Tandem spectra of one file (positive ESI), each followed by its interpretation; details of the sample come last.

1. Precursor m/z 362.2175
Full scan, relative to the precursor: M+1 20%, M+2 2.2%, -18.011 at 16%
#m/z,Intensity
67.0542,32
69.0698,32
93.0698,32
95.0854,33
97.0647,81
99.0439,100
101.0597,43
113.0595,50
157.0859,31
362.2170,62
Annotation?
Tentative composition C17H32NO7+. (p = 0.55). Observed at 4.9 min. Collision energy 32.
Annotated peaks: 362.2170 precursor; 157.0859 C8H13O3+; 113.0595 C6H9O2+; 101.0597 C5H9O2+; 99.0439 C5H7O2+; 97.0647 C6H9O+; 95.0854 C7H11+; 93.0698 C7H9+; 69.0698 C5H9+; 67.0542 C5H7+

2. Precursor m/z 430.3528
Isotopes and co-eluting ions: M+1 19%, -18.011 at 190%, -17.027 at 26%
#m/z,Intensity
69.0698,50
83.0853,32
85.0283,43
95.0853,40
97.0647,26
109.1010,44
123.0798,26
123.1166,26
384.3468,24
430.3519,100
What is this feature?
Composition C24H48NO5+; not identified further. (p = 0.92). Observed at 4.7 min. Collision energy 32.
Annotated peaks: 430.3519 precursor; 384.3468 C23H46NO3+ (loss of CH2O2); 109.1010 C8H13+; 97.0647 C6H9O+; 95.0853 C7H11+; 85.0283 C4H5O2+; 83.0853 C6H11+; 69.0698 C5H9+

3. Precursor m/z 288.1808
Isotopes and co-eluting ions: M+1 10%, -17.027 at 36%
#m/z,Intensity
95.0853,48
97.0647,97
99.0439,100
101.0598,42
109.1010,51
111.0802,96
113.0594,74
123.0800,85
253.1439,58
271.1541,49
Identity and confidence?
Tentative composition C14H26NO5+. (p = 0.89). Observed at 4.8 min. Collision energy 32.
Annotated peaks: 271.1541 C14H23O5+ (loss of NH3); 253.1439 C14H21O4+ (loss of H2O + NH3); 113.0594 C6H9O2+; 111.0802 C7H11O+; 109.1010 C8H13+; 101.0598 C5H9O2+; 99.0439 C5H7O2+; 97.0647 C6H9O+; 95.0853 C7H11+

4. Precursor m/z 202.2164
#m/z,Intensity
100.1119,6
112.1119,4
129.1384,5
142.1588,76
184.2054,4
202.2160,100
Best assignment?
C12H28NO+; most likely C12H27NO as [M+H]+. No structure assigned. (p = 0.97). Observed at 4.8 min. Collision energy 32.
Annotated peaks: 202.2160 precursor; 184.2054 C12H26N+ (loss of H2O); 142.1588 C9H20N+ (loss of C3H8O); 100.1119 C6H14N+
Possible structures for C12H27NO [M+H]+ (probability): 4-(dibutylamino)butan-2-ol, CCCCN(CCCC)CCC(C)O (in silico): 0.16; other: 0.84

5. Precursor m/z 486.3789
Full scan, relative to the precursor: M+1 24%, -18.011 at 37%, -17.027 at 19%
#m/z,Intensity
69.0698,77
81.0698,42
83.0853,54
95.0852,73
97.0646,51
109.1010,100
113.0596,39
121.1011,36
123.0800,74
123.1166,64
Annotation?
Tentative composition C27H52NO6+. (p = 0.86). Observed at 4.9 min. Collision energy 32.
Annotated peaks: 113.0596 C6H9O2+; 109.1010 C8H13+; 97.0646 C6H9O+; 95.0852 C7H11+; 83.0853 C6H11+; 81.0698 C6H9+; 69.0698 C5H9+

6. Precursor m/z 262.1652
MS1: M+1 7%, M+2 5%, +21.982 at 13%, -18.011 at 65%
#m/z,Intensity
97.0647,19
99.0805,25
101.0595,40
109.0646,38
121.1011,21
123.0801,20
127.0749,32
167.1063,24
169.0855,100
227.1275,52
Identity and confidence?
Composition C12H24NO5+; not identified further. (p = 1.00). Observed at 4.6 min. Collision energy 32.
Annotated peaks: 227.1275 C12H19O4+ (loss of H2O + NH3); 169.0855 C9H13O3+ (loss of C3H11NO2); 167.1063 C10H15O2+ (loss of C2H9NO3); 127.0749 C7H11O2+; 109.0646 C7H9O+; 101.0595 C5H9O2+; 99.0805 C6H11O+; 97.0647 C6H9O+

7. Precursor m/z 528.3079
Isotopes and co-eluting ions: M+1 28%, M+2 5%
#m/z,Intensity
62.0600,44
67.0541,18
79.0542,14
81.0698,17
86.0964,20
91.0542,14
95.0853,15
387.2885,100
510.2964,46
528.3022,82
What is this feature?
lysophosphatidylethanolamine; LPE 22:5; C27H46NO7P; [M+H]+. The chain is known only by its carbons and double bonds. Observed at 4.7 min. Collision energy 32.
Annotated peaks: 528.3022 precursor; 510.2964 C27H45NO6P+ (loss of H2O); 387.2885 C25H39O3+; 95.0853 C7H11+; 91.0542 C7H7+; 81.0698 C6H9+; 79.0542 C6H7+; 67.0541 C5H7+; 62.0600 C2H8NO+

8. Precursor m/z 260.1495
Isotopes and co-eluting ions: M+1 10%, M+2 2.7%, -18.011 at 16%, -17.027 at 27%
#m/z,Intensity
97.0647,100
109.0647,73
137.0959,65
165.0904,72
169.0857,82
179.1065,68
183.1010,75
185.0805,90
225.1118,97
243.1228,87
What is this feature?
Composition C12H22NO5+; not identified further. (p = 1.00). Observed at 4.8 min. Collision energy 32.
Annotated peaks: 243.1228 C12H19O5+ (loss of NH3); 225.1118 C12H17O4+ (loss of H2O + NH3); 185.0805 C9H13O4+ (loss of C3H9NO); 183.1010 C10H15O3+ (loss of C2H7NO2); 179.1065 C11H15O2+ (loss of CH7NO3); 169.0857 C9H13O3+ (loss of C3H9NO2); 165.0904 C10H13O2+ (loss of C2H9NO3); 137.0959 C9H13O+; 109.0647 C7H9O+; 97.0647 C6H9O+

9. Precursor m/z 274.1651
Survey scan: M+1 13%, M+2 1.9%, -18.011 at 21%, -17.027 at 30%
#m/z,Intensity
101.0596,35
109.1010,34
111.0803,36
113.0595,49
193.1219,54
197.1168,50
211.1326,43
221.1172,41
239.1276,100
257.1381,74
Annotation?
Composition C13H24NO5+; not identified further. (p = 0.99). Observed at 4.6 min. Collision energy 32.
Annotated peaks: 257.1381 C13H21O5+ (loss of NH3); 239.1276 C13H19O4+ (loss of H2O + NH3); 221.1172 C13H17O3+ (loss of 2 H2O + NH3); 211.1326 C12H19O3+ (loss of CH5NO2); 197.1168 C11H17O3+ (loss of C2H7NO2); 193.1219 C12H17O2+ (loss of CH7NO3); 113.0595 C6H9O2+; 111.0803 C7H11O+; 109.1010 C8H13+; 101.0596 C5H9O2+

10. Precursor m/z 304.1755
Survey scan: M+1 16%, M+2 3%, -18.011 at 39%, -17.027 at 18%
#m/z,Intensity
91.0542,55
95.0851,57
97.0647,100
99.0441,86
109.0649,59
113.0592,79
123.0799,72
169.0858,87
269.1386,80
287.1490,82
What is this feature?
C14H26NO6+; most likely C14H22O6 as [M+NH4]+. No structure assigned. (p = 0.96). Observed at 4.6 min. Collision energy 32.
Annotated peaks: 287.1490 C14H23O6+ (loss of NH3); 269.1386 C14H21O5+ (loss of H2O + NH3); 169.0858 C9H13O3+; 113.0592 C6H9O2+; 109.0649 C7H9O+; 99.0441 C5H7O2+; 97.0647 C6H9O+; 95.0851 C7H11+; 91.0542 C7H7+

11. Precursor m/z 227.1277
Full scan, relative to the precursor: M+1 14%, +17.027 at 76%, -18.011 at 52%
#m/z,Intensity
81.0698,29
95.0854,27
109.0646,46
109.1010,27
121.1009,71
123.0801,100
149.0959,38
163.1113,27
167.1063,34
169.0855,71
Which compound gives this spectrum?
Composition C12H19O4+; not identified further. (p = 0.99). Observed at 4.7 min. Collision energy 32.
Annotated peaks: 169.0855 C9H13O3+ (loss of C3H6O); 167.1063 C10H15O2+ (loss of C2H4O2); 163.1113 C11H15O+ (loss of CH2O2 + H2O); 149.0959 C10H13O+ (loss of C2H6O3); 109.1010 C8H13+; 109.0646 C7H9O+; 95.0854 C7H11+; 81.0698 C6H9+

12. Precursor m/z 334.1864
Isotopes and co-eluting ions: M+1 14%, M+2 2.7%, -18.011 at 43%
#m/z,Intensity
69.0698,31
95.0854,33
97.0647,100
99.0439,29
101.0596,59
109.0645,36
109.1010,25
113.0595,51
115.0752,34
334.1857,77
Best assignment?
Composition C15H28NO7+; not identified further. (p = 0.98). Observed at 4.8 min. Collision energy 32.
Annotated peaks: 334.1857 precursor; 115.0752 C6H11O2+; 113.0595 C6H9O2+; 109.1010 C8H13+; 109.0645 C7H9O+; 101.0596 C5H9O2+; 99.0439 C5H7O2+; 97.0647 C6H9O+; 95.0854 C7H11+; 69.0698 C5H9+

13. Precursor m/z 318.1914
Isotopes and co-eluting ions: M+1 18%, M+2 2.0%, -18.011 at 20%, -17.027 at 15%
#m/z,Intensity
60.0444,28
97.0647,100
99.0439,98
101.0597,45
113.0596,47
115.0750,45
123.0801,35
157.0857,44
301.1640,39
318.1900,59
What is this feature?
Composition C15H28NO6+; not identified further. (p = 0.97). Observed at 4.6 min. Collision energy 32.
Annotated peaks: 318.1900 precursor; 301.1640 C15H25O6+ (loss of NH3); 157.0857 C8H13O3+; 115.0750 C6H11O2+; 113.0596 C6H9O2+; 101.0597 C5H9O2+; 99.0439 C5H7O2+; 97.0647 C6H9O+

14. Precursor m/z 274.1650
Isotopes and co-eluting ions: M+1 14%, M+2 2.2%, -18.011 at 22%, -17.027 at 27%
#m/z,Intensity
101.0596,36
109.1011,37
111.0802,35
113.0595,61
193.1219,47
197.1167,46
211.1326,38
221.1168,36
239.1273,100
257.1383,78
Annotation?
Composition C13H24NO5+; not identified further. (p = 1.00). Observed at 4.8 min. Collision energy 32.
Annotated peaks: 257.1383 C13H21O5+ (loss of NH3); 239.1273 C13H19O4+ (loss of H2O + NH3); 221.1168 C13H17O3+ (loss of 2 H2O + NH3); 211.1326 C12H19O3+ (loss of CH5NO2); 197.1167 C11H17O3+ (loss of C2H7NO2); 193.1219 C12H17O2+ (loss of CH7NO3); 113.0595 C6H9O2+; 111.0802 C7H11O+; 109.1011 C8H13+; 101.0596 C5H9O2+

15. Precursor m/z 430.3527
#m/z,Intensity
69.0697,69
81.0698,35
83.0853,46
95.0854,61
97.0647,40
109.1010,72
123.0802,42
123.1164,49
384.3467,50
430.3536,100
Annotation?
Composition C24H48NO5+; not identified further. (p = 0.92). Observed at 4.8 min. Collision energy 32.
Annotated peaks: 430.3536 precursor; 384.3467 C23H46NO3+ (loss of CH2O2); 109.1010 C8H13+; 97.0647 C6H9O+; 95.0854 C7H11+; 83.0853 C6H11+; 81.0698 C6H9+; 69.0697 C5H9+

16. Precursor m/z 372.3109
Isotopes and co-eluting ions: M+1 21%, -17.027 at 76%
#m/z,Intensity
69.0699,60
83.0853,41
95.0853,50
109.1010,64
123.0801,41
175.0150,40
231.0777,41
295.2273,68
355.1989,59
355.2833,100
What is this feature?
Composition C21H42NO4+; not identified further. (p = 1.00). Observed at 4.8 min. Collision energy 32.
Annotated peaks: 355.2833 C21H39O4+ (loss of NH3); 295.2273 C18H31O3+ (loss of C3H11NO); 109.1010 C8H13+; 95.0853 C7H11+; 83.0853 C6H11+; 69.0699 C5H9+

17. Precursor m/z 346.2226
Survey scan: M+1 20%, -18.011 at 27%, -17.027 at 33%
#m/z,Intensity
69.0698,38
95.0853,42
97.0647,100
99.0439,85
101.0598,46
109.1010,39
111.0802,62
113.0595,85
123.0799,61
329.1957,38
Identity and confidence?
Composition C17H32NO6+; not identified further. (p = 0.95). Observed at 4.8 min. Collision energy 32.
Annotated peaks: 329.1957 C17H29O6+ (loss of NH3); 113.0595 C6H9O2+; 111.0802 C7H11O+; 109.1010 C8H13+; 101.0598 C5H9O2+; 99.0439 C5H7O2+; 97.0647 C6H9O+; 95.0853 C7H11+; 69.0698 C5H9+

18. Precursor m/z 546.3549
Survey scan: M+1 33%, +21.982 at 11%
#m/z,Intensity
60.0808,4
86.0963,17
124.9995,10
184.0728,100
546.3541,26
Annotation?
[M+H]+ of LPC 20:3, C28H52NO7P (rule-based lipid annotation). Double-bond position and branching are not determined. Observed at 4.7 min. Collision energy 32.
Annotated peaks: 546.3541 precursor; 184.0728 C5H15NO4P+; 124.9995 C2H6O4P+; 86.0963 C5H12N+; 60.0808 C3H10N+

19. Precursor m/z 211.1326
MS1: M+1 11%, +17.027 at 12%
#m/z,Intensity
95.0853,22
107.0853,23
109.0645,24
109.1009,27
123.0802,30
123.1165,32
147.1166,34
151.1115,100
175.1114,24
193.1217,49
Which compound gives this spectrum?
Composition C12H19O3+; not identified further. (p = 1.00). Observed at 4.7 min. Collision energy 32.
Annotated peaks: 193.1217 C12H17O2+ (loss of H2O); 175.1114 C12H15O+ (loss of 2 H2O); 151.1115 C10H15O+ (loss of C2H4O2); 147.1166 C11H15+ (loss of CH2O2 + H2O); 109.1009 C8H13+; 109.0645 C7H9O+; 107.0853 C8H11+; 95.0853 C7H11+

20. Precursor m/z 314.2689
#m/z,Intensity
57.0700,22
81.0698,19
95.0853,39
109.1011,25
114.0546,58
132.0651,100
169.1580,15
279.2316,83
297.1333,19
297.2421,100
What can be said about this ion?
Composition C18H36NO3+; not identified further. (p = 1.00). Observed at 4.7 min. Collision energy 32.
Annotated peaks: 297.2421 C18H33O3+ (loss of NH3); 279.2316 C18H31O2+ (loss of H2O + NH3); 169.1580 C11H21O+; 109.1011 C8H13+; 95.0853 C7H11+; 81.0698 C6H9+; 57.0700 C4H9+

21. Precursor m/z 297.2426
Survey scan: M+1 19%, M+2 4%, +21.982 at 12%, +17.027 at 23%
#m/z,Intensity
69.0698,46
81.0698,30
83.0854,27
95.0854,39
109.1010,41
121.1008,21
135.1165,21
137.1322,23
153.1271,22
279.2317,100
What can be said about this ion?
Composition C18H33O3+; not identified further. (p = 1.00). Observed at 4.7 min. Collision energy 32.
Annotated peaks: 279.2317 C18H31O2+ (loss of H2O); 153.1271 C10H17O+; 137.1322 C10H17+; 135.1165 C10H15+; 109.1010 C8H13+; 95.0854 C7H11+; 83.0854 C6H11+; 81.0698 C6H9+; 69.0698 C5H9+

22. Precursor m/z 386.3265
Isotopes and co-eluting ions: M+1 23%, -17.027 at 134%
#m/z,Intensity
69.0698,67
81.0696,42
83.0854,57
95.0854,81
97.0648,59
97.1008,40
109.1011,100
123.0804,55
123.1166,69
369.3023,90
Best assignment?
C22H44NO4+; most likely C22H40O4 as [M+NH4]+. No structure assigned. (p = 0.93). Observed at 4.6 min. Collision energy 32.
Annotated peaks: 109.1011 C8H13+; 97.1008 C7H13+; 97.0648 C6H9O+; 95.0854 C7H11+; 83.0854 C6H11+; 81.0696 C6H9+; 69.0698 C5H9+

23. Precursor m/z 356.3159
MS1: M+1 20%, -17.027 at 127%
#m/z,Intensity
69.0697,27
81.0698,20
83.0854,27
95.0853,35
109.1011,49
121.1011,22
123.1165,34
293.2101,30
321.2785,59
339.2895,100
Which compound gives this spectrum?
C21H42NO3+; most likely C21H38O3 as [M+NH4]+. No structure assigned. (p = 0.90). Observed at 4.7 min. Collision energy 32.
Annotated peaks: 339.2895 C21H39O3+ (loss of NH3); 321.2785 C21H37O2+ (loss of H2O + NH3); 109.1011 C8H13+; 95.0853 C7H11+; 83.0854 C6H11+; 81.0698 C6H9+; 69.0697 C5H9+

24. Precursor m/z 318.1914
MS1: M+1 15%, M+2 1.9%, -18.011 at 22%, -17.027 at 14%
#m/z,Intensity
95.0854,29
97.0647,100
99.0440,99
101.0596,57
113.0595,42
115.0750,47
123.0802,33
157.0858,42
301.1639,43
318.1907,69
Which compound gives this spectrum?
Composition C15H28NO6+; not identified further. (p = 0.98). Observed at 4.8 min. Collision energy 32.
Annotated peaks: 318.1907 precursor; 301.1639 C15H25O6+ (loss of NH3); 157.0858 C8H13O3+; 115.0750 C6H11O2+; 113.0595 C6H9O2+; 101.0596 C5H9O2+; 99.0440 C5H7O2+; 97.0647 C6H9O+; 95.0854 C7H11+

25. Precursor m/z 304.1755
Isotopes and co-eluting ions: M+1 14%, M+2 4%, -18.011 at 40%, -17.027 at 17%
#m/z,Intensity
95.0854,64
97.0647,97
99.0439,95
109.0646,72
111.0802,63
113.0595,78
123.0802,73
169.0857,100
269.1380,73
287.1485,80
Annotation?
C14H26NO6+; most likely C14H22O6 as [M+NH4]+. No structure assigned. (p = 0.96). Observed at 4.7 min. Collision energy 32.
Annotated peaks: 287.1485 C14H23O6+ (loss of NH3); 269.1380 C14H21O5+ (loss of H2O + NH3); 169.0857 C9H13O3+; 113.0595 C6H9O2+; 111.0802 C7H11O+; 109.0646 C7H9O+; 99.0439 C5H7O2+; 97.0647 C6H9O+; 95.0854 C7H11+

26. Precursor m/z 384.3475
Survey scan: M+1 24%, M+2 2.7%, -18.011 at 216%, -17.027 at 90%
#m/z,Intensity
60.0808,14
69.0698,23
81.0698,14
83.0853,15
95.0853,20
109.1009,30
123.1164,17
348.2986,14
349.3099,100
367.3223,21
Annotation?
Composition C23H46NO3+; not identified further. (p = 1.00). Observed at 4.9 min. Collision energy 32.
Annotated peaks: 367.3223 C23H43O3+ (loss of NH3); 349.3099 C23H41O2+ (loss of H2O + NH3); 109.1009 C8H13+; 95.0853 C7H11+; 83.0853 C6H11+; 81.0698 C6H9+; 69.0698 C5H9+

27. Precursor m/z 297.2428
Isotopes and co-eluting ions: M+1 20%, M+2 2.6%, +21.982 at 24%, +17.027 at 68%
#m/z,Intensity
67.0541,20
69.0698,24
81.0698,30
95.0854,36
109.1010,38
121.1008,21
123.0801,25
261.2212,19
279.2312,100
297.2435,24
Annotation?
Composition C18H33O3+; not identified further. (p = 1.00). Observed at 4.6 min. Collision energy 32.
Annotated peaks: 297.2435 precursor; 279.2312 C18H31O2+ (loss of H2O); 261.2212 C18H29O+ (loss of 2 H2O); 109.1010 C8H13+; 95.0854 C7H11+; 81.0698 C6H9+; 69.0698 C5H9+; 67.0541 C5H7+

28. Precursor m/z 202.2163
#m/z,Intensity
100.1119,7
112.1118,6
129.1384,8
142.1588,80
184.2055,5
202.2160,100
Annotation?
C12H28NO+; most likely C12H27NO as [M+H]+. No structure assigned. Class: Organonitrogen compounds. (p = 0.97). Observed at 4.6 min. Collision energy 32.
Annotated peaks: 202.2160 precursor; 184.2055 C12H26N+ (loss of H2O); 142.1588 C9H20N+ (loss of C3H8O); 100.1119 C6H14N+
Possible structures for C12H27NO [M+H]+ (probability): 4-(dibutylamino)butan-2-ol, CCCCN(CCCC)CCC(C)O (in silico): 0.16; other: 0.84

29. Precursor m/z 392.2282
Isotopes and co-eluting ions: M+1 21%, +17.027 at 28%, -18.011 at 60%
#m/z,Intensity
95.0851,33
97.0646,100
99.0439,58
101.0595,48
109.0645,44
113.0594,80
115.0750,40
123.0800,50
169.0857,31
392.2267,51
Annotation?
C18H34NO8+; most likely C18H30O8 as [M+NH4]+. No structure assigned. (p = 0.96). Observed at 4.6 min. Collision energy 32.
Annotated peaks: 392.2267 precursor; 169.0857 C9H13O3+; 115.0750 C6H11O2+; 113.0594 C6H9O2+; 109.0645 C7H9O+; 101.0595 C5H9O2+; 99.0439 C5H7O2+; 97.0646 C6H9O+; 95.0851 C7H11+

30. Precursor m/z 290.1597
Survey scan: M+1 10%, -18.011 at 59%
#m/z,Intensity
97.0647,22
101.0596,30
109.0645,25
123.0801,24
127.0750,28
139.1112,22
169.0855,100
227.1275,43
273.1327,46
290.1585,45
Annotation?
Composition C13H24NO6+; not identified further. (p = 0.98). Observed at 4.7 min. Collision energy 32.
Annotated peaks: 290.1585 precursor; 273.1327 C13H21O6+ (loss of NH3); 227.1275 C12H19O4+ (loss of CH5NO2); 169.0855 C9H13O3+; 139.1112 C9H15O+; 127.0750 C7H11O2+; 109.0645 C7H9O+; 101.0596 C5H9O2+; 97.0647 C6H9O+

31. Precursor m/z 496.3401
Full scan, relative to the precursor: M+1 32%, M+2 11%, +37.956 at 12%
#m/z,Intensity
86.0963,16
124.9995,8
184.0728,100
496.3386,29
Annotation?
lysophosphatidylcholine; LPC 16:0; C24H50NO7P; [M+H]+. Branching and the place of the chain on the backbone are not determined. Observed at 4.8 min. Collision energy 32.
Annotated peaks: 496.3386 precursor; 184.0728 C5H15NO4P+; 124.9995 C2H6O4P+; 86.0963 C5H12N+

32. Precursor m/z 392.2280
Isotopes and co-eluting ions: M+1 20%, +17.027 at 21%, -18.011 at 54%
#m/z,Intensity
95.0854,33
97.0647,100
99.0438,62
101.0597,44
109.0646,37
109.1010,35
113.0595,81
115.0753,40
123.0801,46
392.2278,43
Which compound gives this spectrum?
C18H34NO8+; most likely C18H30O8 as [M+NH4]+. No structure assigned. (p = 0.96). Observed at 4.8 min. Collision energy 32.
Annotated peaks: 392.2278 precursor; 115.0753 C6H11O2+; 113.0595 C6H9O2+; 109.1010 C8H13+; 109.0646 C7H9O+; 101.0597 C5H9O2+; 99.0438 C5H7O2+; 97.0647 C6H9O+; 95.0854 C7H11+

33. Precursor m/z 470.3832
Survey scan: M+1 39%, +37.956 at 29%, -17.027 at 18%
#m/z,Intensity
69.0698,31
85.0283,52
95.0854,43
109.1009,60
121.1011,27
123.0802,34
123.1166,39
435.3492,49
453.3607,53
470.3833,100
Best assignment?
acylcarnitine; CAR 20:1;O; C27H51NO5; [M+H]+. Observed at 4.7 min. Collision energy 32.
Annotated peaks: 470.3833 precursor; 109.1009 C8H13+; 95.0854 C7H11+; 85.0283 C4H5O2+; 69.0698 C5H9+

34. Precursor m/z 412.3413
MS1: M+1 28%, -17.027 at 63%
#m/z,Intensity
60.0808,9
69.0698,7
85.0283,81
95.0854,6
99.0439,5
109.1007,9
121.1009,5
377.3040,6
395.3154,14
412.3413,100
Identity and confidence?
Fragments are those of a acylcarnitine. Mass fits CAR 17:1, C24H45NO4, as [M+H]+. Double-bond position and branching are not determined. Observed at 4.7 min. Collision energy 32.
Annotated peaks: 412.3413 precursor; 395.3154 C24H43O4+ (loss of NH3); 377.3040 C24H41O3+ (loss of H2O + NH3); 109.1007 C8H13+; 99.0439 C5H7O2+; 95.0854 C7H11+; 85.0283 C4H5O2+; 69.0698 C5H9+; 60.0808 C3H10N+

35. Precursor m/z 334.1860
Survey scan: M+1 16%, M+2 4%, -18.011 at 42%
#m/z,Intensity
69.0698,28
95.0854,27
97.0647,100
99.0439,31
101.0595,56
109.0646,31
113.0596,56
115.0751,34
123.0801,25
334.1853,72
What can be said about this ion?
C15H28NO7+; most likely C15H24O7 as [M+NH4]+. No structure assigned. (p = 0.90). Observed at 4.7 min. Collision energy 32.
Annotated peaks: 334.1853 precursor; 115.0751 C6H11O2+; 113.0596 C6H9O2+; 109.0646 C7H9O+; 101.0595 C5H9O2+; 99.0439 C5H7O2+; 97.0647 C6H9O+; 95.0854 C7H11+; 69.0698 C5H9+

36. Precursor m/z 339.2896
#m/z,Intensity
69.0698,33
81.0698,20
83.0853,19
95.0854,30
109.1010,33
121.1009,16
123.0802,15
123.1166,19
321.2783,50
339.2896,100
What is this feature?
Composition C21H39O3+; not identified further. Class: Fatty Acyls. (p = 1.00). Observed at 4.8 min. Collision energy 32.
Annotated peaks: 339.2896 precursor; 321.2783 C21H37O2+ (loss of H2O); 109.1010 C8H13+; 95.0854 C7H11+; 83.0853 C6H11+; 81.0698 C6H9+; 69.0698 C5H9+

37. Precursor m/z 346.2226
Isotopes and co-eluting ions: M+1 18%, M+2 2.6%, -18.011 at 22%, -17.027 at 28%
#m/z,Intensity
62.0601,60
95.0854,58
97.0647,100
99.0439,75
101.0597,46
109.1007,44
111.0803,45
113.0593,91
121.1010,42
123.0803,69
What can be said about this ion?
Composition C17H32NO6+; not identified further. (p = 0.97). Observed at 4.6 min. Collision energy 32.
Annotated peaks: 113.0593 C6H9O2+; 111.0803 C7H11O+; 109.1007 C8H13+; 101.0597 C5H9O2+; 99.0439 C5H7O2+; 97.0647 C6H9O+; 95.0854 C7H11+

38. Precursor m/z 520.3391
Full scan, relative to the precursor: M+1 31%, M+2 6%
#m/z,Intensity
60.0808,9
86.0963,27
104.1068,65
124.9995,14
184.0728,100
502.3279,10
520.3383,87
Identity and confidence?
lysophosphatidylcholine; LPC 18:2; C26H50NO7P; [M+H]+. Observed at 4.7 min. Collision energy 32.
Annotated peaks: 520.3383 precursor; 502.3279 C26H49NO6P+ (loss of H2O); 184.0728 C5H15NO4P+; 124.9995 C2H6O4P+; 104.1068 C5H14NO+; 86.0963 C5H12N+; 60.0808 C3H10N+

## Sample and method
Organism: Mus musculus
MS platform: Thermo Q Exactive HF hybrid Orbitrap
Material: liver
Medium: standard chow diet
Study: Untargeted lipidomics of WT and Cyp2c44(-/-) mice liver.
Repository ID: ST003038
